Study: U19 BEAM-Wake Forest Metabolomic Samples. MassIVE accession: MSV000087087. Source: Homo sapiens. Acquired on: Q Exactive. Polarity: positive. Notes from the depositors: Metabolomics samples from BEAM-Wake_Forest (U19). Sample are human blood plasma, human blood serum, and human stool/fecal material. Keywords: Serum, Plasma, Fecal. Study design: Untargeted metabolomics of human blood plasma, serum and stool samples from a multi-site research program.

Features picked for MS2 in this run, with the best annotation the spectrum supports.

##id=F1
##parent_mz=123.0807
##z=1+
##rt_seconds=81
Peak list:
- [53.039] 2.7 C4H5+ (loss of C4H6O)
- [55.018] 2.2 C3H3O+ (loss of C5H8)
- [55.055] 7.3 C4H7+ (loss of C4H4O)
- [55.935] 3.0
- [65.039] 2.2 C5H5+ (loss of C3H6O)
- [67.055] 37.3 C5H7+ (loss of C3H4O)
- [68.050] 3.5
- [68.058] 1.9
- [69.034] 3.5 C4H5O+ (loss of C4H6)
- [70.013] 4.2
- [79.018] 6.3 C5H3O+ (loss of C3H8)
- [79.054] 20.0 C6H7+ (loss of C2H4O)
- [80.050] 3.9
- [81.034] 2.5 C5H5O+ (loss of C3H6)
- [81.070] 22.0 C6H9+ (loss of C2H2O)
- [82.065] 1.6
- [83.049] 2.6 C5H7O+ (loss of C3H4)
- [83.061] 1.8
- [88.023] 1.7
- [91.054] 3.3 C7H7+ (loss of CH4O)
- [93.070] 12.5 C7H9+ (loss of CH2O)
- [94.065] 3.1
- [95.049] 16.2 C6H7O+ (loss of C2H4)
- [95.086] 51.2 C7H11+ (loss of CO)
- [96.044] 12.1
- [96.089] 4.0
- [97.065] 5.3 C6H9O+ (loss of C2H2)
- [100.024] 3.9
- [101.025] 1.9
- [105.034] 2.3
- [105.070] 9.3 C8H9+ (loss of H2O)
- [107.061] 2.2
- [107.073] 2.4
- [107.086] 6.6
- [112.039] 5.4
- [123.081] 100.0 C8H11O+ precursor
Interpretation: Ion formula C8H11O+; adduct and structure open. Possibly formed in the source. Confidence 1.00.

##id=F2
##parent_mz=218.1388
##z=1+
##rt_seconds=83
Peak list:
- [72.081] 58.1 C4H10N+
- [81.070] 11.5 C6H9+
- [83.049] 11.9 C5H7O+
- [85.065] 37.4 C5H9O+
- [87.044] 100.0 C4H7O2+
- [93.070] 9.8 C7H9+
- [95.086] 15.1 C7H11+
- [97.065] 22.4 C6H9O+
- [99.044] 10.4 C5H7O2+
- [101.024] 15.1 C4H5O3+
- [107.086] 13.8 C8H11+
- [109.065] 12.0 C7H9O+
- [109.101] 9.5 C8H13+
- [111.081] 11.6 C7H11O+
- [118.087] 10.6 C5H12NO2+
- [123.080] 19.0 C8H11O+ (loss of C2H9NO3)
- [125.060] 42.6 C7H9O2+ (loss of C3H11NO2)
- [137.097] 11.7 C9H13O+ (loss of CH7NO3)
- [139.076] 10.9 C8H11O2+ (loss of C2H9NO2)
- [141.091] 10.5 C8H13O2+ (loss of C2H7NO2)
- [143.071] 15.6 C7H11O3+ (loss of C3H9NO)
- [149.097] 10.8
- [154.087] 18.1 C8H12NO2+ (loss of C2H8O2)
- [154.123] 37.6 C9H16NO+ (loss of CH2O2 + H2O)
- [154.942] 19.5
- [155.107] 19.2 C9H15O2+ (loss of CH5NO2)
- [165.091] 33.2 C10H13O2+ (loss of 2 H2O + NH3)
- [167.107] 48.7
- [172.097] 18.2 C8H14NO3+ (loss of C2H6O)
- [172.133] 33.3 C9H18NO2+ (loss of CH2O2)
- [172.943] 12.3
- [172.953] 24.8
- [183.102] 31.3 C10H15O3+ (loss of H2O + NH3)
- [185.118] 11.2
- [200.093] 11.2
- [200.129] 13.2 C10H18NO3+ (loss of H2O)
Interpretation: Ion formula C10H20NO4+; adduct and structure open. Confidence 1.00.

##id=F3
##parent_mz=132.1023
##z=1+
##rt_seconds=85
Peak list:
- [69.070] 4.2 C5H9+ (loss of CH5NO2)
- [70.065] 4.9 C4H8N+ (loss of C2H6O2)
- [72.081] 3.5
- [72.937] 30.9
- [74.024] 2.7
- [86.097] 100.0 C5H12N+ (loss of CH2O2)
- [87.044] 2.4
- [87.100] 6.0
- [88.039] 2.3
- [90.948] 9.4
- [97.029] 2.5
- [105.070] 2.3
- [106.992] 2.6
- [113.964] 24.4
- [114.092] 2.4
- [116.071] 3.1
- [122.019] 3.5
- [125.003] 2.7
- [132.102] 3.0 C6H14NO2+ precursor
Interpretation: Likely formula C6H13NO2 ([M+H]+, ion C6H14NO2+). Confidence 0.98.
Candidates for C6H13NO2 [M+H]+, with the chance of each: Leucine, CC(C)CC(N)C(=O)O: 0.22; Isoleucine, CCC(C)C(N)C(=O)O: 0.12; Norleucine, CCCCC(N)C(=O)O: 0.05; something else: 0.61

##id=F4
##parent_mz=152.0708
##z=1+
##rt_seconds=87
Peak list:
- [79.055] 2.7
- [82.014] 2.3
- [89.060] 3.9
- [93.070] 3.8
- [95.049] 12.7
- [100.024] 2.7
- [105.004] 2.4
- [105.070] 2.0
- [107.049] 4.9
- [107.086] 4.8
- [109.065] 3.3
- [110.009] 2.6
- [110.060] 82.9 C6H8NO+ (loss of C2H2O)
- [111.044] 4.4 C6H7O2+ (loss of C2H3N)
- [111.064] 5.9
- [111.081] 3.0
- [125.060] 2.5
- [128.020] 7.7
- [129.020] 2.6
- [130.017] 3.0
- [134.060] 2.7 C8H8NO+ (loss of H2O)
- [152.071] 100.0 C8H10NO2+ precursor
Interpretation: [M+H]+ of C8H9NO2. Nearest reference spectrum Acetaminophen, CC(=O)Nc1ccc(O)cc1; the fit is partial, so an isomer is as likely. The isomer 3-Acetamidophenol (CC(=O)Nc1cccc(O)c1) fits about as well.

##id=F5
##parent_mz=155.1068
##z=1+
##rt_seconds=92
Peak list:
- [55.018] 8.2 C3H3O+
- [55.055] 7.3 C4H7+
- [67.055] 20.8 C5H7+ (loss of C4H8O2)
- [69.070] 10.4 C5H9+ (loss of C4H6O2)
- [71.049] 18.0 C4H7O+ (loss of C5H8O)
- [72.937] 30.2
- [79.054] 12.1 C6H7+ (loss of C3H8O2)
- [81.070] 53.5 C6H9+ (loss of C3H6O2)
- [82.073] 5.1
- [83.049] 14.3 C5H7O+ (loss of C4H8O)
- [85.029] 7.1 C4H5O2+ (loss of C5H10)
- [85.065] 17.0 C5H9O+ (loss of C4H6O)
- [90.948] 6.8
- [91.054] 5.4 C7H7+ (loss of C2H8O2)
- [93.070] 22.1 C7H9+ (loss of C2H6O2)
- [95.049] 24.5 C6H7O+ (loss of C3H8O)
- [95.086] 37.7 C7H11+ (loss of C2H4O2)
- [97.065] 100.0 C6H9O+ (loss of C3H6O)
- [98.068] 5.3
- [99.044] 47.2 C5H7O2+ (loss of C4H8)
- [107.086] 5.1 C8H11+ (loss of CH4O2)
- [109.065] 39.3 C7H9O+ (loss of C2H6O)
- [109.101] 15.1 C8H13+ (loss of CH2O2)
- [110.072] 7.9
- [111.044] 49.3 C6H7O2+ (loss of C3H8)
- [111.081] 12.6 C7H11O+ (loss of C2H4O)
- [113.964] 65.3
- [127.076] 9.7 C7H11O2+ (loss of C2H4)
- [128.144] 5.0
- [129.055] 4.5
- [131.975] 11.1
- [137.060] 12.1
- [137.097] 14.8 C9H13O+ (loss of H2O)
- [139.076] 16.4 C8H11O2+ (loss of CH4)
- [149.962] 5.0
- [155.107] 68.7 C9H15O2+ precursor
Interpretation: Likely formula C9H14O2 ([M+H]+, ion C9H15O2+). Confidence 0.97.
Candidates for C9H14O2 [M+H]+, with the chance of each: 4-methyloct-3-ene-2,7-dione, CC(=O)C=C(C)CCC(C)=O: 0.06; 3-methyloct-3-ene-2,7-dione, CC(=O)CCC=C(C)C(C)=O: 0.06; something else: 0.88

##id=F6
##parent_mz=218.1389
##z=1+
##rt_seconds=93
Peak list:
- [85.065] 2.5
- [93.070] 2.1
- [95.086] 3.2
- [99.044] 30.0 C5H7O2+
- [119.086] 2.6
- [123.081] 7.1 C8H11O+ (loss of C2H9NO3)
- [125.060] 4.1 C7H9O2+ (loss of C3H11NO2)
- [127.076] 7.2 C7H11O2+ (loss of C3H9NO2)
- [137.096] 6.2 C9H13O+ (loss of CH7NO3)
- [140.046] 3.9
- [141.091] 5.0 C8H13O2+ (loss of C2H7NO2)
- [147.081] 3.0
- [155.107] 12.7 C9H15O2+ (loss of CH5NO2)
- [165.091] 24.9 C10H13O2+ (loss of 2 H2O + NH3)
- [166.095] 3.2
- [173.071] 4.0
- [183.102] 100.0 C10H15O3+ (loss of H2O + NH3)
- [184.105] 12.3
- [201.066] 4.2
Interpretation: Likely formula C10H16O4 ([M+NH4]+, ion C10H20NO4+). Confidence 0.99.
Candidates for C10H16O4 [M+NH4]+, with the chance of each: 6,9-dioxo-decanoic acid, CC(=O)CCC(=O)CCCCC(=O)O: 0.18; something else: 0.82

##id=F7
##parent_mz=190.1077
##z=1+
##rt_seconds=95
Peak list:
- [60.045] 34.4
- [67.055] 6.1 C5H7+
- [71.049] 7.3 C4H7O+
- [81.070] 20.1 C6H9+
- [83.049] 12.9 C5H7O+
- [83.086] 7.6 C6H11+
- [85.029] 5.8 C4H5O2+
- [85.065] 6.0 C5H9O+
- [87.044] 8.6 C4H7O2+
- [93.070] 9.1 C7H9+ (loss of CH7NO4)
- [95.086] 6.8 C7H11+ (loss of CH5NO4)
- [99.044] 6.0 C5H7O2+ (loss of C3H9NO2)
- [99.081] 6.0 C6H11O+ (loss of C2H5NO3)
- [105.963] 7.4
- [109.065] 23.9 C7H9O+ (loss of CH7NO3)
- [109.101] 11.9
- [111.044] 13.1 C6H7O2+ (loss of C2H9NO2)
- [111.081] 14.3 C7H11O+ (loss of CH5NO3)
- [120.081] 12.8
- [127.076] 64.6 C7H11O2+ (loss of CH5NO2)
- [128.079] 5.5
- [137.060] 100.0 C8H9O2+ (loss of 2 H2O + NH3)
- [138.064] 6.7
- [139.983] 15.6
- [146.060] 13.1
- [146.097] 5.5
- [149.096] 9.2
- [154.123] 18.6
- [155.070] 45.4 C8H11O3+ (loss of H2O + NH3)
- [155.107] 53.0
- [156.074] 6.8
- [162.055] 22.1
- [167.977] 27.1
- [173.081] 89.8 C8H13O4+ (loss of NH3)
- [174.084] 8.8
- [190.108] 8.1 C8H16NO4+ precursor
Interpretation: Ion formula C8H16NO4+; adduct and structure open. Confidence 1.00.

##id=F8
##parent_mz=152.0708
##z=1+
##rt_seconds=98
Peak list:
- [79.054] 2.0
- [86.993] 1.8
- [89.060] 3.7
- [93.070] 3.2
- [95.049] 8.8 C6H7O+ from *c1ccc(O)cc1
- [100.024] 4.5
- [102.022] 1.7
- [105.003] 1.9
- [107.086] 3.1
- [109.065] 2.6
- [110.009] 2.8
- [110.060] 81.7 C6H8NO+ (loss of C2H2O)
- [111.044] 4.3 C6H7O2+ (loss of C2H3N)
- [111.064] 5.8
- [111.081] 2.6
- [111.969] 2.6
- [128.020] 7.6
- [129.020] 2.4
- [130.017] 3.9
- [134.060] 3.2
- [135.081] 1.7
- [152.071] 100.0 C8H10NO2+ precursor
Interpretation: Best structure, with high confidence: Acetaminophen, CC(=O)Nc1ccc(O)cc1 (C8H9NO2, [M+H]+). Confidence 0.92.
Candidates for C8H9NO2 [M+H]+, with the chance of each: Acetaminophen, CC(=O)Nc1ccc(O)cc1: 0.92; something else: 0.08

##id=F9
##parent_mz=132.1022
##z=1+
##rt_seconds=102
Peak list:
- [69.070] 6.5 C5H9+ (loss of CH5NO2)
- [70.066] 4.2 C4H8N+ (loss of C2H6O2)
- [72.081] 2.7
- [72.937] 39.8
- [73.065] 4.1 C4H9O+ (loss of C2H5NO)
- [74.024] 3.0
- [86.097] 100.0 C5H12N+ (loss of CH2O2)
- [87.044] 2.4
- [87.100] 6.2
- [88.004] 4.0
- [90.903] 2.9
- [90.948] 13.0
- [99.003] 2.7
- [105.070] 2.2
- [106.992] 2.9
- [113.964] 29.4
- [114.092] 2.6
- [116.071] 3.0
- [122.019] 3.2
- [125.003] 2.8
- [132.102] 4.7 C6H14NO2+ precursor
Interpretation: Likely formula C6H13NO2 ([M+H]+, ion C6H14NO2+). Confidence 0.98.
Candidates for C6H13NO2 [M+H]+, with the chance of each: Leucine, CC(C)CC(N)C(=O)O: 0.22; Isoleucine, CCC(C)C(N)C(=O)O: 0.12; Norleucine, CCCCC(N)C(=O)O: 0.05; something else: 0.61

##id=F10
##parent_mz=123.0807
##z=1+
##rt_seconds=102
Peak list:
- [53.039] 4.2 C4H5+ (loss of C4H6O)
- [55.018] 3.3 C3H3O+ (loss of C5H8)
- [55.055] 6.0 C4H7+ (loss of C4H4O)
- [55.935] 4.4
- [67.055] 30.1 C5H7+ (loss of C3H4O)
- [68.050] 3.5
- [69.034] 8.9 C4H5O+ (loss of C4H6)
- [70.013] 8.7
- [79.018] 15.5 C5H3O+ (loss of C3H8)
- [79.054] 28.8 C6H7+ (loss of C2H4O)
- [80.050] 12.1
- [81.070] 35.1 C6H9+ (loss of C2H2O)
- [82.065] 3.1
- [83.060] 2.9
- [89.060] 5.5
- [91.889] 3.8
- [93.070] 13.8 C7H9+ (loss of CH2O)
- [94.065] 4.9
- [94.073] 2.7
- [95.049] 23.1 C6H7O+ (loss of C2H4)
- [95.060] 4.0
- [95.086] 47.1 C7H11+ (loss of CO)
- [96.044] 26.1
- [96.081] 3.4
- [96.089] 3.8
- [97.008] 5.7
- [97.065] 19.6 C6H9O+ (loss of C2H2)
- [100.024] 7.4
- [102.022] 2.6
- [105.070] 9.0 C8H9+ (loss of H2O)
- [106.008] 3.4
- [106.065] 4.6
- [107.073] 4.1
- [107.086] 4.3
- [112.039] 12.8
- [123.081] 100.0 C8H11O+ precursor
Interpretation: Ion formula C8H11O+; adduct and structure open. Possibly formed in the source. Confidence 1.00.

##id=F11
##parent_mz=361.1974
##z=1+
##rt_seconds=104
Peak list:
- [67.079] 2.3
- [70.029] 3.0
- [70.065] 9.7 C4H8N+
- [72.081] 8.7 C4H10N+
- [73.028] 3.1
- [84.081] 5.0 C5H10N+
- [86.097] 10.9 C5H12N+
- [96.044] 4.1 C5H6NO+
- [101.059] 3.3
- [106.065] 3.4
- [109.972] 2.7
- [116.071] 19.7 C5H10NO2+
- [144.081] 5.3 C10H10N+
- [150.091] 6.2 C9H12NO+
- [163.075] 3.4
- [164.107] 15.7 C10H14NO+
- [165.110] 4.1
- [182.028] 3.8
- [182.118] 4.1 C10H16NO2+
- [184.043] 8.5
- [186.113] 5.2 C9H16NO3+
- [200.129] 100.0 C10H18NO3+
- [201.132] 6.7
- [204.048] 7.6
- [218.139] 9.3 C10H20NO4+
- [229.155] 7.7 C11H21N2O3+
- [232.042] 4.5
- [264.880] 3.5
- [307.165] 40.0 C16H23N2O4+ (loss of 3 H2O)
- [308.169] 4.4
- [309.181] 16.7
- [325.176] 22.5 C16H25N2O5+ (loss of 2 H2O)
- [326.180] 3.7
- [343.186] 24.3 C16H27N2O6+ (loss of H2O)
- [344.190] 3.7
- [361.199] 5.9 C16H29N2O7+ precursor
Interpretation: Likely formula C16H28N2O7 ([M+H]+, ion C16H29N2O7+). Confidence 0.74.

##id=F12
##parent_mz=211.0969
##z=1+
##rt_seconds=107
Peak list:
- [70.065] 6.3
- [86.096] 4.8
- [87.044] 10.8 C4H7O2+
- [89.060] 11.3 C4H9O2+
- [93.070] 5.6 C7H9+
- [95.049] 7.1 C6H7O+
- [95.086] 6.2 C7H11+
- [99.044] 9.7 C5H7O2+
- [105.034] 50.8 C7H5O+
- [105.070] 3.8
- [106.037] 5.4
- [107.086] 7.5 C8H11+
- [109.065] 7.2 C7H9O+
- [113.964] 12.9
- [123.081] 7.2 C8H11O+ (loss of C3H4O3)
- [125.060] 4.6 C7H9O2+ (loss of C4H6O2)
- [131.086] 3.8
- [133.086] 4.2
- [133.102] 7.6 C10H13+ (loss of CH2O4)
- [135.081] 4.5 C9H11O+ (loss of C2H4O3)
- [149.060] 100.0 C9H9O2+ (loss of C2H6O2)
- [149.096] 8.3 C10H13O+ (loss of CH2O3)
- [150.063] 11.1
- [151.075] 6.8 C9H11O2+ (loss of C2H4O2)
- [153.091] 11.6 C9H13O2+ (loss of C2H2O2)
- [167.070] 25.3 C9H11O3+ (loss of C2H4O)
- [170.914] 12.7
- [187.917] 10.6
- [188.925] 14.6
- [193.086] 5.5 C11H13O3+ (loss of H2O)
- [193.123] 3.7
- [193.134] 5.2
- [193.931] 39.5
- [194.082] 4.4
- [195.123] 10.3
- [205.928] 5.4
Interpretation: Ion formula C11H15O4+; adduct and structure open. Confidence 0.93.
Candidates for C11H14O4 [M+H]+, with the chance of each: 2-(2-Hydroxyethoxy)ethyl benzoate, O=C(OCCOCCO)c1ccccc1: 0.21; something else: 0.79

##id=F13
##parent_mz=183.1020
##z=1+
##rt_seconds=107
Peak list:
- [55.055] 4.4 C4H7+
- [67.055] 4.1 C5H7+
- [71.049] 17.6 C4H7O+
- [72.937] 7.2
- [81.070] 14.8 C6H9+
- [83.049] 5.0 C5H7O+
- [85.065] 6.3 C5H9O+ (loss of C5H6O2)
- [93.070] 39.9 C7H9+ (loss of C3H6O3)
- [95.049] 5.9 C6H7O+ (loss of C4H8O2)
- [95.086] 34.4 C7H11+ (loss of C3H4O3)
- [97.065] 45.9 C6H9O+ (loss of C4H6O2)
- [97.969] 6.4
- [99.044] 96.4 C5H7O2+ (loss of C5H8O)
- [100.047] 4.9
- [101.060] 6.0 C5H9O2+ (loss of C5H6O)
- [105.070] 5.0 C8H9+ (loss of C2H6O3)
- [109.065] 5.1 C7H9O+ (loss of C3H6O2)
- [109.101] 14.5 C8H13+ (loss of C2H2O3)
- [113.964] 73.8
- [119.086] 19.8 C9H11+ (loss of CH2O2 + H2O)
- [123.081] 59.1 C8H11O+ (loss of C2H4O2)
- [124.084] 5.0
- [125.060] 100.0 C7H9O2+ (loss of C3H6O)
- [126.063] 8.5
- [127.076] 19.1 C7H11O2+ (loss of C3H4O)
- [131.975] 9.1
- [137.096] 62.3 C9H13O+ (loss of CH2O2)
- [138.100] 6.5
- [141.091] 13.3 C8H13O2+ (loss of C2H2O)
- [141.959] 18.3
- [147.081] 21.7 C10H11O+ (loss of 2 H2O)
- [155.107] 24.5 C9H15O2+ (loss of CO)
- [159.969] 6.5
- [165.091] 77.0 C10H13O2+ (loss of H2O)
- [166.095] 9.9
- [183.102] 52.5 C10H15O3+ precursor
Interpretation: Ion formula C10H15O3+; adduct and structure open. Confidence 1.00.

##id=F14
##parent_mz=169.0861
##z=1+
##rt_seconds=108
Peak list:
- [55.018] 2.9 C3H3O+
- [67.055] 4.7 C5H7+
- [71.049] 2.2 C4H7O+ (loss of C5H6O2)
- [79.054] 13.9 C6H7+ (loss of C3H6O3)
- [81.070] 15.9 C6H9+ (loss of C3H4O3)
- [83.049] 2.1 C5H7O+ (loss of C4H6O2)
- [93.070] 2.0 C7H9+ (loss of C2H4O3)
- [95.049] 2.2 C6H7O+ (loss of C3H6O2)
- [95.086] 48.7 C7H11+ (loss of C2H2O3)
- [96.089] 4.4
- [97.065] 8.0 C6H9O+ (loss of C3H4O2)
- [99.008] 2.0 C4H3O3+ (loss of C5H10)
- [99.044] 2.0 C5H7O2+ (loss of C4H6O)
- [105.070] 13.0 C8H9+ (loss of CH2O2 + H2O)
- [107.086] 4.1 C8H11+ (loss of CH2O3)
- [109.029] 4.6 C6H5O2+ (loss of C3H8O)
- [109.065] 41.7 C7H9O+ (loss of C2H4O2)
- [110.068] 2.4
- [111.044] 22.7 C6H7O2+ (loss of C3H6O)
- [113.060] 3.0
- [123.081] 100.0 C8H11O+ (loss of CH2O2)
- [124.084] 8.1
- [125.060] 12.5 C7H9O2+ (loss of C2H4O)
- [127.076] 2.2 C7H11O2+ (loss of C2H2O)
- [133.065] 2.4 C9H9O+ (loss of 2 H2O)
- [141.055] 7.4
- [141.091] 4.2 C8H13O2+ (loss of CO)
- [143.071] 2.7
- [151.076] 25.5 C9H11O2+ (loss of H2O)
- [152.079] 2.4
- [169.086] 17.5 C9H13O3+ precursor
Interpretation: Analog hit: Terrein | CCCC1CC(=O)C(=O)C1=O | [M+H]+ | delta +14.0157 | +CH2. Ion C9H13O3+, neutral C9H12O3. Suggests one more CH2 (methylated form or homolog). The link is tentative.

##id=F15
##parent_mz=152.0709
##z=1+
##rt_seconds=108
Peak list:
- [67.055] 3.4 C5H7+ (loss of C3H3NO2)
- [73.065] 2.3
- [79.054] 4.0 C6H7+ (loss of C2H3NO2)
- [81.070] 2.7
- [86.993] 2.1
- [89.060] 3.8
- [93.070] 6.7 C7H9+ (loss of CHNO2)
- [95.049] 7.6 C6H7O+ (loss of C2H3NO)
- [95.086] 6.4
- [100.024] 4.1
- [101.025] 1.7
- [105.003] 2.2
- [105.070] 5.9
- [107.049] 2.7
- [107.086] 5.0
- [109.052] 2.0
- [109.065] 4.4 C7H9O+ (loss of HNCO)
- [110.009] 1.8
- [110.060] 81.8 C6H8NO+ (loss of C2H2O)
- [111.044] 4.1 C6H7O2+ (loss of C2H3N)
- [111.064] 5.4
- [111.081] 4.0
- [111.969] 3.1
- [112.039] 3.2
- [123.081] 36.1
- [124.084] 6.3
- [128.020] 7.2
- [129.020] 3.7
- [130.017] 3.6
- [134.060] 2.3
- [135.081] 2.5
- [140.035] 13.6
- [152.071] 100.0 C8H10NO2+ precursor
Interpretation: Likely formula C8H9NO2 ([M+H]+, ion C8H10NO2+). Confidence 0.94.
Candidates for C8H9NO2 [M+H]+, with the chance of each: Acetaminophen, CC(=O)Nc1ccc(O)cc1: 0.25; something else: 0.75

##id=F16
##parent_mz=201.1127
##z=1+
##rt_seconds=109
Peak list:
- [67.055] 2.4
- [71.049] 8.9 C4H7O+
- [81.070] 7.1 C6H9+
- [85.065] 2.2
- [93.070] 8.4 C7H9+
- [95.049] 3.6
- [95.086] 13.1 C7H11+
- [97.065] 6.4 C6H9O+
- [99.044] 100.0 C5H7O2+
- [100.047] 5.6
- [101.060] 3.2
- [109.065] 3.1
- [109.101] 7.5 C8H13+ (loss of C2H4O4)
- [119.086] 8.4 C9H11+ (loss of CH6O4)
- [123.081] 18.6 C8H11O+ (loss of C2H6O3)
- [124.084] 2.1
- [125.060] 16.7 C7H9O2+ (loss of C3H8O2)
- [127.076] 20.0 C7H11O2+ (loss of C3H6O2)
- [131.975] 3.3
- [137.096] 24.9 C9H13O+ (loss of CH2O2 + H2O)
- [138.100] 2.7
- [141.091] 15.4 C8H13O2+ (loss of C2H4O2)
- [147.081] 7.3 C10H11O+ (loss of 3 H2O)
- [155.107] 29.5 C9H15O2+ (loss of CH2O2)
- [156.110] 2.4
- [165.091] 33.7 C10H13O2+ (loss of 2 H2O)
- [166.094] 4.2
- [183.102] 59.4 C10H15O3+ (loss of H2O)
- [184.105] 7.4
Interpretation: Ion formula C10H17O4+; adduct and structure open. Confidence 1.00.

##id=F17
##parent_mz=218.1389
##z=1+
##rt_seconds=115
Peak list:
- [71.049] 2.1
- [72.081] 4.5
- [74.060] 2.3
- [81.070] 4.6 C6H9+
- [85.065] 2.9
- [86.097] 2.9
- [87.044] 3.6
- [93.070] 5.5 C7H9+
- [95.049] 2.2
- [95.086] 7.2 C7H11+
- [99.044] 28.2 C5H7O2+
- [109.065] 2.7
- [109.101] 2.2
- [111.081] 2.5
- [119.086] 5.4 C9H11+ (loss of CH9NO4)
- [123.081] 10.2 C8H11O+ (loss of C2H9NO3)
- [125.060] 5.5 C7H9O2+ (loss of C3H11NO2)
- [127.076] 8.3 C7H11O2+ (loss of C3H9NO2)
- [137.096] 8.4 C9H13O+ (loss of CH7NO3)
- [139.076] 3.0
- [141.091] 7.2 C8H13O2+ (loss of C2H7NO2)
- [144.081] 7.0
- [145.085] 2.8
- [147.081] 4.8 C10H11O+ (loss of H9NO3)
- [155.107] 11.6 C9H15O2+ (loss of CH5NO2)
- [165.091] 29.4 C10H13O2+ (loss of 2 H2O + NH3)
- [166.095] 3.0
- [167.070] 9.2
- [172.953] 2.1
- [183.102] 100.0 C10H15O3+ (loss of H2O + NH3)
- [184.105] 10.8
- [186.023] 3.6
- [201.113] 2.5
- [218.138] 2.0 C10H20NO4+ precursor
Interpretation: Ion formula C10H20NO4+; adduct and structure open. Confidence 1.00.

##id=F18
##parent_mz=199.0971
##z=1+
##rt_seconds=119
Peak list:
- [79.054] 25.4 C6H7+
- [81.070] 54.6 C6H9+
- [85.029] 39.7 C4H5O2+
- [93.070] 83.0 C7H9+
- [95.049] 54.8 C6H7O+
- [95.086] 42.3 C7H11+
- [97.065] 43.1 C6H9O+
- [99.044] 61.4 C5H7O2+
- [107.086] 41.1 C8H11+ (loss of C2H4O4)
- [109.065] 30.3 C7H9O+ (loss of C3H6O3)
- [111.081] 100.0 C7H11O+ (loss of C3H4O3)
- [115.979] 18.7
- [121.065] 18.9 C8H9O+ (loss of C2H6O3)
- [123.044] 22.0 C7H7O2+ (loss of C3H8O2)
- [123.081] 60.5 C8H11O+ (loss of C2H4O3)
- [127.076] 26.5 C7H11O2+ (loss of C3H4O2)
- [128.951] 83.2
- [131.975] 31.7
- [135.081] 81.6 C9H11O+ (loss of CH2O2 + H2O)
- [135.946] 26.1
- [137.096] 25.7 C9H13O+ (loss of CH2O3)
- [139.076] 59.1 C8H11O2+ (loss of C2H4O2)
- [140.047] 46.8 C7H8O3+•
- [141.055] 43.3 C7H9O3+ (loss of C3H6O)
- [141.091] 36.3 C8H13O2+ (loss of C2H2O2)
- [146.962] 21.4
- [153.091] 65.9 C9H13O2+ (loss of CH2O2)
- [155.070] 45.7 C8H11O3+ (loss of C2H4O)
- [155.107] 20.1 C9H15O2+ (loss of CO2)
- [158.961] 28.7
- [163.075] 30.7 C10H11O2+ (loss of 2 H2O)
- [163.111] 19.8
- [165.091] 34.4
- [181.086] 62.5 C10H13O3+ (loss of H2O)
- [183.102] 39.3
- [199.097] 28.4 C10H15O4+ precursor
Interpretation: Ion formula C10H15O4+; adduct and structure open. Confidence 0.99.
